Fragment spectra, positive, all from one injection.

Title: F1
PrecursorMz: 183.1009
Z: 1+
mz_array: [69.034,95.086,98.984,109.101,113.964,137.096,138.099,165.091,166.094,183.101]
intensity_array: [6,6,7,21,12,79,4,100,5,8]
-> The ion is C10H15O3+. Confidence 1.00. It comes off at 7.9 min.
Peaks: 183.101: C10H15O3+ precursor; 165.091: C10H13O2+; 137.096: C9H13O+; 109.101: C8H13+; 95.086: C7H11+; 69.034: C4H5O+

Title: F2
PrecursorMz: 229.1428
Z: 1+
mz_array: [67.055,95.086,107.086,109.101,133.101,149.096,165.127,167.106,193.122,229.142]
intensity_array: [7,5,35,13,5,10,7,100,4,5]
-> Ion C12H21O4+, likely [M+H]+ of C12H20O4; structure open. Confidence 0.97. It comes off at 8.0 min.
Peaks: 229.142: C12H21O4+ precursor; 193.122: C12H17O2+; 167.106: C10H15O2+; 165.127: C11H17O+; 149.096: C10H13O+; 133.101: C10H13+; 109.101: C8H13+; 107.086: C8H11+; 95.086: C7H11+; 67.055: C5H7+

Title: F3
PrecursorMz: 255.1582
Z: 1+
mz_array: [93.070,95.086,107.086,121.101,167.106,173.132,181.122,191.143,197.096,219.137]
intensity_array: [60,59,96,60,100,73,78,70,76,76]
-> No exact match. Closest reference: Dihydroartemisinin, CC1CCC2C(C)C(O)OC3OC4(C)CCC1C32OO4 ([M+H-H2O]+ 267.1591), shifted by -12.0000 (-C). That gives C14H23O4+. The link is tentative. It comes off at 8.0 min.
Peaks: 219.137: C14H19O2+; 191.143: C13H19O+; 173.132: C13H17+; 121.101: C9H13+; 107.086: C8H11+; 95.086: C7H11+; 93.070: C7H9+

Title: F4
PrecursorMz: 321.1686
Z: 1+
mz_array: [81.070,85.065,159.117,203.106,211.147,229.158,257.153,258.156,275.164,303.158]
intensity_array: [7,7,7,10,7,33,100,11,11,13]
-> Ion C18H25O5+, likely [M+H]+ of C18H24O5; structure open. Confidence 0.92. It comes off at 8.0 min.
Peaks: 303.158: C18H23O4+; 275.164: C17H23O3+; 257.153: C17H21O2+; 229.158: C16H21O+; 211.147: C16H19+; 203.106: C13H15O2+; 159.117: C12H15+; 85.065: C5H9O+; 81.070: C6H9+

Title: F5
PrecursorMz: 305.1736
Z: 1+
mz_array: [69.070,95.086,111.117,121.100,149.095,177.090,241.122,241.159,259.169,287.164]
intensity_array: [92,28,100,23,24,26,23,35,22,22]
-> The ion is C18H25O4+. Confidence 0.99. It comes off at 8.0 min.
Peaks: 287.164: C18H23O3+; 259.169: C17H23O2+; 241.159: C17H21O+; 241.122: C16H17O2+; 149.095: C10H13O+; 121.100: C9H13+; 111.117: C8H15+; 95.086: C7H11+; 69.070: C5H9+

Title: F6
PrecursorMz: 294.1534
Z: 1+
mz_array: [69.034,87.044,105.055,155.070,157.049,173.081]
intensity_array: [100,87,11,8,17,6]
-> Ion C12H24NO7+, likely [M+NH4]+ of C12H20O7; structure open. Confidence 0.99. It comes off at 8.0 min.
Structure candidates for C12H20O7 [M+NH4]+, most likely first: 3R-[3R-(3R-Hydroxybutyryloxy)-butyryloxy)buteric acid, CC(O)CC(=O)OC(C)CC(=O)OC(C)CC(=O)O (0.36); 2-[3-(4-hydroxybutanoyloxy)butanoyloxy]butanoic acid, CCC(OC(=O)CC(C)OC(=O)CCCO)C(=O)O (0.11); CCOC(=O)COC(=O)CC(C)OC(=O)CC(C)O (0.04); other (0.49)
Peaks: 173.081: C8H13O4+; 157.049: C7H9O4+; 155.070: C8H11O3+; 105.055: C4H9O3+; 87.044: C4H7O2+; 69.034: C4H5O+

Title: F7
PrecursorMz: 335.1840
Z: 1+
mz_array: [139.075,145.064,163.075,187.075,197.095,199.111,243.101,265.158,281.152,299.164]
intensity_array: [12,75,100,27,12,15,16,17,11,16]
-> The ion is C19H27O5+. Confidence 0.99. It comes off at 8.1 min.
Peaks: 299.164: C19H23O3+; 281.152: C19H21O2+; 199.111: C14H15O+; 187.075: C12H11O2+; 163.075: C10H11O2+; 145.064: C10H9O+; 139.075: C8H11O2+

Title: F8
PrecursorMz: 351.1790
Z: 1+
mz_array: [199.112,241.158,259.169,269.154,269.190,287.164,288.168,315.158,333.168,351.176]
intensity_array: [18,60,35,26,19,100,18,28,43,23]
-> Ion C19H27O6+, likely [M+H]+ of C19H26O6; structure open. Confidence 0.96. It comes off at 8.1 min.
Peaks: 351.176: C19H27O6+ precursor; 333.168: C19H25O5+; 315.158: C19H23O4+; 287.164: C18H23O3+; 269.154: C18H21O2+; 259.169: C17H23O2+; 241.158: C17H21O+; 199.112: C14H15O+

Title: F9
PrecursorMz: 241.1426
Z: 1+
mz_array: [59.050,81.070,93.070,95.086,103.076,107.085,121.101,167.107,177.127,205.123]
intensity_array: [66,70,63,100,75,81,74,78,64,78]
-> Ion C13H21O4+, likely [M+H]+ of C13H20O4; structure open. Confidence 0.91. It comes off at 8.1 min.
Peaks: 205.123: C13H17O2+; 177.127: C12H17O+; 167.107: C10H15O2+; 121.101: C9H13+; 107.085: C8H11+; 103.076: C5H11O2+; 95.086: C7H11+; 93.070: C7H9+; 81.070: C6H9+; 59.050: C3H7O+

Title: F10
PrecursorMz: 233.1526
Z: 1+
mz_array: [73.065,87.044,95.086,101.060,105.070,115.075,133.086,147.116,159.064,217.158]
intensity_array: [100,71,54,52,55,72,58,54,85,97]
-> The ion is C15H21O2+. Confidence 0.98. It comes off at 8.1 min.
Peaks: 147.116: C11H15+; 115.075: C6H11O2+; 105.070: C8H9+; 101.060: C5H9O2+; 95.086: C7H11+; 87.044: C4H7O2+; 73.065: C4H9O+

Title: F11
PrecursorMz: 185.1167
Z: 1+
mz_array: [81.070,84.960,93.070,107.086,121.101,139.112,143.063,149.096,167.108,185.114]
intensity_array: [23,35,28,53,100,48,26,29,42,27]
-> The ion is C10H17O3+. Confidence 0.99. It comes off at 8.2 min.
Peaks: 149.096: C10H13O+; 139.112: C9H15O+; 121.101: C9H13+; 107.086: C8H11+; 93.070: C7H9+; 81.070: C6H9+

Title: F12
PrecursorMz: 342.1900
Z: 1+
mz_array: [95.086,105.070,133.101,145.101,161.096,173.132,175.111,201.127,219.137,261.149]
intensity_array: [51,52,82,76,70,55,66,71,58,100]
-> The ion is C17H28NO6+. Confidence 0.98. It comes off at 8.2 min.
Peaks: 261.149: C16H21O3+; 219.137: C14H19O2+; 201.127: C14H17O+; 175.111: C12H15O+; 173.132: C13H17+; 161.096: C11H13O+; 145.101: C11H13+; 133.101: C10H13+; 105.070: C8H9+; 95.086: C7H11+

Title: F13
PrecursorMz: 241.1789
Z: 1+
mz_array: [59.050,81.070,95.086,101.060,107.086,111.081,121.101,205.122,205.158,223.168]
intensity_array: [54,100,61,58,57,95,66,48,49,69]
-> The ion is C14H25O3+. Confidence 0.99. It comes off at 8.3 min.
Structure candidates for C14H26O4 [M+H-H2O]+, most likely first: Tetradecanedioic acid, O=C(O)CCCCCCCCCCCCC(=O)O (0.11); other (0.89)
Peaks: 205.158: C14H21O+; 121.101: C9H13+; 111.081: C7H11O+; 107.086: C8H11+; 101.060: C5H9O2+; 95.086: C7H11+; 81.070: C6H9+; 59.050: C3H7O+

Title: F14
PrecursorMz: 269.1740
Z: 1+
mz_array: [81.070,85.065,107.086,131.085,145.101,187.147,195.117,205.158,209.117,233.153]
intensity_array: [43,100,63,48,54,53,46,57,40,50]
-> Ion C15H25O4+, likely [M+H]+ of C15H24O4; structure open. Confidence 0.79. It comes off at 8.3 min.
Peaks: 233.153: C15H21O2+; 209.117: C12H17O3+; 205.158: C14H21O+; 187.147: C14H19+; 145.101: C11H13+; 131.085: C10H11+; 107.086: C8H11+; 85.065: C5H9O+; 81.070: C6H9+

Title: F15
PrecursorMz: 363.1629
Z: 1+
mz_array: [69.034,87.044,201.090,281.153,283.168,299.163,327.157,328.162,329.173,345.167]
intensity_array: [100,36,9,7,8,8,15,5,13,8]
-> Ion C16H27O9+, likely [M+H]+ of C16H26O9; structure open. Confidence 0.91. It comes off at 8.3 min.
Structure candidates for C16H26O9 [M+H]+, most likely first: CC(O)CC(=O)OC(C)CC(=O)OC(C)CC(=O)OC(C)CC(=O)O (0.49); other (0.51)
Peaks: 201.090: C13H13O2+; 87.044: C4H7O2+; 69.034: C4H5O+

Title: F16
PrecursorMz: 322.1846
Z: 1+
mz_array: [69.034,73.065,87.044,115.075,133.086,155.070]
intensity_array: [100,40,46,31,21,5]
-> Ion C14H28NO7+, likely [M+NH4]+ of C14H24O7; structure open. Confidence 0.96. It comes off at 8.4 min.
Structure candidates for C14H24O7 [M+NH4]+, most likely first: CCOC(=O)CC(C)OC(=O)CC(C)OC(=O)CC(C)O (0.39); other (0.61)
Peaks: 155.070: C8H11O3+; 133.086: C6H13O3+; 115.075: C6H11O2+; 87.044: C4H7O2+; 73.065: C4H9O+; 69.034: C4H5O+

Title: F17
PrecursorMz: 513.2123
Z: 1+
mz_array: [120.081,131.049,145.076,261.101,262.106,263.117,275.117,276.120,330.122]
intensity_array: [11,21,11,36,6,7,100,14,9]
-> Ion C29H29N4O5+, likely [M+H]+ of C29H28N4O5; structure open. Likely class: Carboxylic acids and derivatives. Confidence 0.98. It comes off at 8.4 min.
Peaks: 330.122: C20H16N3O2+; 275.117: C18H15N2O+; 263.117: C17H15N2O+; 261.101: C17H13N2O+; 145.076: C9H9N2+; 131.049: C9H7O+; 120.081: C8H10N+

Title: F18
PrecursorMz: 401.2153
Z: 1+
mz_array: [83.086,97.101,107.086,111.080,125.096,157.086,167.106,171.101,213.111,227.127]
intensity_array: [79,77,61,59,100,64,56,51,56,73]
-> The ion is C20H33O8+. Confidence 0.96. It comes off at 8.4 min.
Peaks: 227.127: C12H19O4+; 171.101: C9H15O3+; 167.106: C10H15O2+; 157.086: C8H13O3+; 125.096: C8H13O+; 111.080: C7H11O+; 107.086: C8H11+; 97.101: C7H13+; 83.086: C6H11+

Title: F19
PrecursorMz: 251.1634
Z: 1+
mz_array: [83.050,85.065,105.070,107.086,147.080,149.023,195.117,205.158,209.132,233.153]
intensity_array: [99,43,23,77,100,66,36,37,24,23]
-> The ion is C15H23O3+. Confidence 1.00. It comes off at 8.4 min.
Peaks: 233.153: C15H21O2+; 205.158: C14H21O+; 147.080: C10H11O+; 107.086: C8H11+; 105.070: C8H9+; 85.065: C5H9O+; 83.050: C5H7O+

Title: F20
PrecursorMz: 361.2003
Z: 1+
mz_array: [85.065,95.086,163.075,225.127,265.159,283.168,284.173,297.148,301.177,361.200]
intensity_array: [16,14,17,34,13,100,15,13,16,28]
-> The ion is C21H29O5+. Confidence 1.00. It comes off at 8.5 min.
Peaks: 361.200: C21H29O5+ precursor; 297.148: C19H21O3+; 283.168: C19H23O2+; 265.159: C19H21O+; 225.127: C16H17O+; 163.075: C10H11O2+; 95.086: C7H11+; 85.065: C5H9O+

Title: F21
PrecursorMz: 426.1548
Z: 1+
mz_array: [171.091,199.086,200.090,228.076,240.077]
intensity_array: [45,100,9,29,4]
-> The ion is C24H20N5O3+. Confidence 1.00. It comes off at 8.5 min.
Peaks: 240.077: C13H10N3O2+; 228.076: C12H10N3O2+; 199.086: C12H11N2O+; 171.091: C11H11N2+

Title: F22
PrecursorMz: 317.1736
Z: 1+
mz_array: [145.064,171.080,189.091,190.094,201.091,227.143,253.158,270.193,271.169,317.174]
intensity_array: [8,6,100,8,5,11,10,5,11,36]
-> Level 3: related to the [M+H]+ ion of 1,4a-dimethyl-9-oxo-7-propan-2-yl-3,4,10,10a-tetrahydro-2H-phenanthrene-1-carboxylic acid, CC(C)c1ccc2c(c1)C(=O)CC1C(C)(C(=O)O)CCCC21C, with +O -CH2 (+1.9793 Da). Likely C19H24O4, observed as [M+H]+. The link is tentative. It comes off at 8.5 min.
Peaks: 317.174: C19H25O4+ precursor; 271.169: C18H23O2+; 253.158: C18H21O+; 227.143: C16H19O+; 201.091: C13H13O2+; 189.091: C12H13O2+; 171.080: C12H11O+; 145.064: C10H9O+

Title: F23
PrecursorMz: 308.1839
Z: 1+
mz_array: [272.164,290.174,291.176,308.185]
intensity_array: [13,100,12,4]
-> Ion C17H26NO4+, likely [M+H]+ of C17H25NO4; structure open. Confidence 0.89. It comes off at 8.6 min.
Peaks: 308.185: C17H26NO4+ precursor; 290.174: C17H24NO3+; 272.164: C17H22NO2+

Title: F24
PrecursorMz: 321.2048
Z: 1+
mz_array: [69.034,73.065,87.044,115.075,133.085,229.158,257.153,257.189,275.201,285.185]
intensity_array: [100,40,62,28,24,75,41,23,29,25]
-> The ion is C19H29O4+. Confidence 1.00. It comes off at 8.6 min.
Peaks: 285.185: C19H25O2+; 275.201: C18H27O2+; 257.153: C17H21O2+; 229.158: C16H21O+; 115.075: C6H11O2+; 87.044: C4H7O2+; 73.065: C4H9O+; 69.034: C4H5O+

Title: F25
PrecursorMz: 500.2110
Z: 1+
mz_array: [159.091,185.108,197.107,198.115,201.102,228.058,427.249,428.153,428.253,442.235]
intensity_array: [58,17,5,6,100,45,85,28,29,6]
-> Unknown. It comes off at 8.7 min.

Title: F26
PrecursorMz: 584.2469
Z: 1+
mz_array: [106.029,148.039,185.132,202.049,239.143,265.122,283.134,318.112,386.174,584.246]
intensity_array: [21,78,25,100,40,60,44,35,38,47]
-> Formula C31H37NO10, ion [M+H]+. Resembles Pyripyropene A (CC(=O)OCC1(C)C(OC(C)=O)CCC2(C)C1CC(OC(C)=O)C1(C)Oc3cc(-c4cccnc4)oc(=O)c3C(O)C21) but not peak for peak; possibly an isomer. It comes off at 8.7 min.
Peaks: 584.246: C31H38NO10+ precursor; 386.174: C25H24NO3+; 318.112: C20H16NO3+; 283.134: C18H19O3+; 265.122: C18H17O2+; 239.143: C17H19O+; 202.049: C11H8NO3+; 185.132: C14H17+; 148.039: C8H6NO2+; 106.029: C6H4NO+

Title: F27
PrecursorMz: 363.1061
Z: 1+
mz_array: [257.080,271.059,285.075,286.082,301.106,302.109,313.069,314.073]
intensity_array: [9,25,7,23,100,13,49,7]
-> Ion C18H19O8+, likely [M+H]+ of C18H18O8; structure open. Confidence 1.00. It comes off at 8.7 min.
Structure candidates for C18H18O8 [M+H]+, most likely first: COC(=O)c1cc(OC)cc(OC)c1Oc1cc(C)cc(O)c1C(=O)O (in silico) (0.06); 8'-O-methylasterric acid, COC(=O)c1cc(O)cc(OC)c1Oc1cc(C)cc(OC)c1C(=O)O (0.05); other (0.89)
Peaks: 313.069: C17H13O6+; 301.106: C17H17O5+; 286.082: C16H14O5+•; 285.075: C16H13O5+; 271.059: C15H11O5+; 257.080: C15H13O4+

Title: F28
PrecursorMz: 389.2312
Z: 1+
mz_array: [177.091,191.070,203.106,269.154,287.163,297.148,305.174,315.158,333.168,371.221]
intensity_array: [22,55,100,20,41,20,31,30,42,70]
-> The ion is C23H33O5+. Confidence 0.99. It comes off at 8.8 min.
Peaks: 371.221: C23H31O4+; 333.168: C19H25O5+; 315.158: C19H23O4+; 305.174: C18H25O4+; 287.163: C18H23O3+; 269.154: C18H21O2+; 203.106: C13H15O2+; 191.070: C11H11O3+; 177.091: C11H13O2+

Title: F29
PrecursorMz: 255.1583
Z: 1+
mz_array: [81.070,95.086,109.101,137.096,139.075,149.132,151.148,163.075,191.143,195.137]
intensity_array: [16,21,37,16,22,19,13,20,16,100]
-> The ion is C14H23O4+. Confidence 0.99. It comes off at 8.8 min.
Peaks: 195.137: C12H19O2+; 191.143: C13H19O+; 151.148: C11H19+; 149.132: C11H17+; 139.075: C8H11O2+; 137.096: C9H13O+; 109.101: C8H13+; 95.086: C7H11+; 81.070: C6H9+

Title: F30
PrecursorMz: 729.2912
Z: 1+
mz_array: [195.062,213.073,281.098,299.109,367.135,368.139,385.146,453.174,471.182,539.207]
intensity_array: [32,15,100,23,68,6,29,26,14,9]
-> Ion C32H50NaO17+, likely [M+Na]+ of C32H50O17; structure open. Confidence 1.00. It comes off at 8.8 min.
Structure candidates for C32H50O17 [M+Na]+, most likely first: CC(O)CC(=O)OC(C)CC(=O)OC(C)CC(=O)OC(C)CC(=O)OC(C)CC(=O)OC(C)CC(=O)OC(C)CC(=O)OC(C)CC(=O)O (in silico) (0.23); other (0.77)
Peaks: 539.207: C24H36NaO12+; 471.182: C20H32NaO11+; 385.146: C16H26NaO9+; 367.135: C16H24NaO8+; 299.109: C12H20NaO7+; 281.098: C12H18NaO6+; 213.073: C8H14NaO5+; 195.062: C8H12NaO4+

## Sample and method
Listed for the study as a whole: Bacteria, Fungi
Acquired on: Q Exactive Plus
Material: building material coupon swab
Setting: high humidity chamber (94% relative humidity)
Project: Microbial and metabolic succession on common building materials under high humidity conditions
